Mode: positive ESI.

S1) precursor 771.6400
strong (>30%): 630.6208 [C42H80NO2+ (loss of C2H8NO4P)] 264.2692 [C18H34N+] 612.6108 [C42H78NO+ (loss of C2H10NO5P)]
medium (5-30%): 631.6223 390.3733 69.0707 [C5H9+] 95.0863 [C7H11+] 81.0708 [C6H9+] 613.6146 67.0552 [C5H7+] 82.0660 [C5H8N+] 83.0862 [C6H11+] 93.0707 [C7H9+] 753.6201 79.0549 [C6H7+] 121.1017 [C9H13+] 97.1019 [C7H13+] 265.2713
weak (<5%): 57.0709 [C4H9+] 55.0552 [C4H7+] 710.5721 391.3760 109.1018 69.0741 107.0861
ID: Ion C44H88N2O6P+, likely [M+H]+ of C44H87N2O6P; structure open. Class: Organic phosphoric acids and derivatives. RT 11.2 min.

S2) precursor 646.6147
strong (>30%): 264.2690 [C18H34N+] 262.2535 [C18H32N+] 628.6041 [C42H78NO2+ (loss of H2O)]
medium (5-30%): 82.0660 [C5H8N+] 629.6072 282.2797 [C18H36NO+] 252.2694 [C17H34N+] 265.2729 280.2653 [C18H34NO+] 263.2570 250.2534 [C17H32N+] 610.5928 81.0706 [C6H9+] 67.0552 [C5H7+] 93.0707 [C7H9+] 95.0859 [C7H11+]
weak (<5%): 79.0551 [C6H7+] 96.0816 [C6H10N+]
ID: Cer 42:3;O2, C42H79NO3, [M+H]+; ceramide by its class-specific fragments. Sum composition; the individual chains are not resolved. RT 11.3 min.

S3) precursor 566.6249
strong (>30%): 566.6250 [C38H80NO+ (precursor)] 58.0661 [C3H8N+]
medium (5-30%): 254.2856 [C17H36N+] 352.3960 [C24H50N+]
weak (<5%): 282.3160 [C19H40N+] 92.0844 548.6167 [C38H78N+ (loss of H2O)] 324.3633 [C22H46N+] 57.0707 [C4H9+] 296.3300 59.0611 310.3466 530.5719 432.7497 430.1257 280.9982 444.1474 287.1505 60.9484 124.0105 57.0315
ID: The ion is C38H80NO+. RT 11.3 min.

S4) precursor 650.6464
strong (>30%): 632.6362 [C42H82NO2+ (loss of H2O)] 284.2957 [C18H38NO+] 650.6439 [C42H84NO3+ (precursor)] 266.2852 [C18H36N+]
medium (5-30%): 95.0864 [C7H11+] 60.0454 [C2H6NO+] 633.6371 81.0706 [C6H9+] 69.0709 [C5H9+] 67.0552 [C5H7+] 83.0863 [C6H11+] 97.1016 [C7H13+] 59.0613
weak (<5%): 109.1017 [C8H13+] 614.6232 492.2024 302.3073 [C18H40NO2+] 254.2872 70.0660 [C4H8N+] 245.9171 298.8669 92.0849 56.0505 71.0866 233.8329 55.0551
ID: Ion C42H84NO3+, likely [M+H]+ of C42H83NO3; structure open. Class: Sphingolipids. RT 11.8 min.

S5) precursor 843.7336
strong (>30%): 184.0738 [C5H15NO4P+]
medium (5-30%): 86.0973 [C5H12N+] 125.0003 [C2H6O4P+] 92.0914
weak (<5%): 363.9087 328.0018
ID: Fragments are those of a sphingomyelin. Mass fits SM 44:1;O2, C49H99N2O6P, as [M+H]+. Sum composition; the individual chains are not resolved. RT 11.9 min.

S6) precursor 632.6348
strong (>30%): 264.2692 [C18H34N+]
medium (5-30%): 632.6360 [C42H82NO2+ (precursor)] 282.2795 82.0658 [C5H8N+] 265.2737 252.2692 [C17H34N+]
weak (<5%): 614.6278 [C42H80NO+ (loss of H2O)]
ID: [M+H-H2O]+ of Cer 18:1;O2/24:0, C42H83NO3 (rule-based lipid annotation). Double-bond positions are not determined. RT 12.0 min.

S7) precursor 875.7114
strong (>30%): 875.7119 [C55H96NaO6+ (precursor)]
medium (5-30%): 81.0706 [C6H9+] 95.0861 [C7H11+] 67.0549 [C5H7+] 69.0707 [C5H9+] 109.1019 [C8H13+] 123.1175 [C9H15+] 121.1016 [C9H13+] 93.0705 [C7H9+] 83.0862 [C6H11+] 595.4729
weak (<5%): 92.0837 573.4908 79.0550 [C6H7+] 107.0860 [C8H11+] 621.4859 135.1173 [C10H15+] 133.1018 [C10H13+] 97.1017 [C7H13+] 574.4944 102.1287 207.8108 603.3854 272.8746 76.0308
ID: Ion C55H96NaO6+, likely [M+Na]+ of C55H96O6; structure open. Class: Glycerolipids. RT 12.7 min.

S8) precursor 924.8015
strong (>30%): 67.0552 [C5H7+] 81.0708 [C6H9+] 95.0860 [C7H11+] 92.0841
medium (5-30%): 71.0613 91.0554 [C7H7+] 575.5013 578.5146 511.4491 83.0863 [C6H11+] 93.0710 [C7H9+] 665.3740 94.0742 109.8669 342.1761 142.0870
ID: Tentative composition C59H106NO6+. RT 12.7 min.

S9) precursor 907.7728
strong (>30%): 907.7743 [C57H104NaO6+ (precursor)]
medium (5-30%): 95.0863 [C7H11+] 74.0972 81.0708 [C6H9+] 67.0551 [C5H7+] 83.0864 [C6H11+] 625.5162 69.0707 [C5H9+] 603.5345 [C37H72NaO4+] 102.1285
weak (<5%): 109.1017 [C8H13+] 97.1020 [C7H13+] 93.0705 [C7H9+] 121.1020 [C9H13+] 605.5439 135.1171 [C10H15+] 606.5480 604.5360 607.5493 [C42H71O2+] 107.0861 [C8H11+] 265.2533 [C18H33O+] 111.1173 [C8H15+] 79.0552 [C6H7+] 123.1175 [C9H15+] 623.5084 71.0864 [C5H11+] 85.1018 [C6H13+] 601.5153 82.0742 149.1327 [C11H17+] 84.0897 626.5229 627.5327 273.6966 556.4167 403.3273
ID: Ion C57H104NaO6+, likely [M+Na]+ of C57H104O6; structure open. Class: Glycerolipids. RT 13.5 min.

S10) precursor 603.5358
strong (>30%): 603.5347 [C39H71O4+ (precursor)] 95.0863 [C7H11+] 81.0707 [C6H9+] 69.0708 [C5H9+] 67.0552 [C5H7+]
medium (5-30%): 83.0865 [C6H11+] 71.0864 [C5H11+] 121.1016 [C9H13+] 57.0709 [C4H9+] 109.1023 [C8H13+] 55.0552 [C4H7+] 149.1321 97.1018 [C7H13+] 123.1172 [C9H15+] 79.0550 [C6H7+] 135.1173 [C10H15+] 447.8275 177.1279 [C12H17O+]
weak (<5%): 82.9250 72.9958
ID: The ion is C39H71O4+. Class: Glycerolipids. RT 13.5 min.

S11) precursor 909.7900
strong (>30%): 909.7900 [C57H106NaO6+ (precursor)]
medium (5-30%): 95.0862 [C7H11+] 81.0706 [C6H9+] 83.0865 [C6H11+] 67.0552 [C5H7+] 69.0707 [C5H9+] 627.5307 97.1021 [C7H13+] 109.1021 [C8H13+]
weak (<5%): 605.5515 71.0865 [C5H11+] 93.0707 [C7H9+] 85.1020 [C6H13+] 625.5227 [C39H70NaO4+] 606.5524 135.1174 [C10H15+] 603.5342 [C37H72NaO4+] 608.5571 121.1016 [C9H13+] 607.5613 79.0551 [C6H7+] 265.2536 [C18H33O+] 343.1297 423.4225 [C28H55O2+] 123.1179 [C9H15+] 107.0866 [C8H11+] 111.1175 [C8H15+] 627.6931 252.8031 425.0939 173.8661 157.0269 [C8H6NaO2+] 149.1326 [C11H17+] 153.1263 [C8H18NaO+] 218.8183 153.0064
ID: Ion C57H106NaO6+, likely [M+Na]+ of C57H106O6; structure open. Class: Glycerolipids. RT 13.7 min.

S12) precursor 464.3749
strong (>30%): 74.0973 [C4H12N+]
medium (5-30%): 102.1285 [C6H16N+] 88.1128 [C5H14N+]
ID: The ion is C28H50NO4+. RT 14.8 min.

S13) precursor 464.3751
strong (>30%): 74.0973 [C4H12N+]
medium (5-30%): 102.1284 [C6H16N+] 88.1129 [C5H14N+]
weak (<5%): 59.0613 103.1318
ID: The ion is C28H50NO4+. RT 15.6 min.

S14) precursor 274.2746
strong (>30%): 274.2745 [C16H36NO2+ (precursor)]
medium (5-30%): 88.0764 [C4H10NO+ (loss of C12H26O)] 126.1282 [C8H16N+ (loss of C8H20O2)] 70.0659 [C4H8N+]
weak (<5%): 106.0870 [C4H12NO2+ (loss of C12H24)] 256.2636 92.0916 177.9699 59.0614 155.9744 205.1750 84.9761
ID: The ion is C16H36NO2+. RT 17.3 min.
Possible structures (probability): Palmitic acid, CCCCCCCCCCCCCCCC(=O)O as [M+NH4]+: 30%; Lauryldiethanolamine, CCCCCCCCCCCCN(CCO)CCO as [M+H]+: 17%; not listed: 53%

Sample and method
Organism or sample type: Homo sapiens
Study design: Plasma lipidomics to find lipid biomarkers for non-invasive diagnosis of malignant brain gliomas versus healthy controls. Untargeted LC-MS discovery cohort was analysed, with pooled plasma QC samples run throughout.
Material: plasma
Extract: chloroform/methanol (2:1)
Method: positive mode (ESI+)
Data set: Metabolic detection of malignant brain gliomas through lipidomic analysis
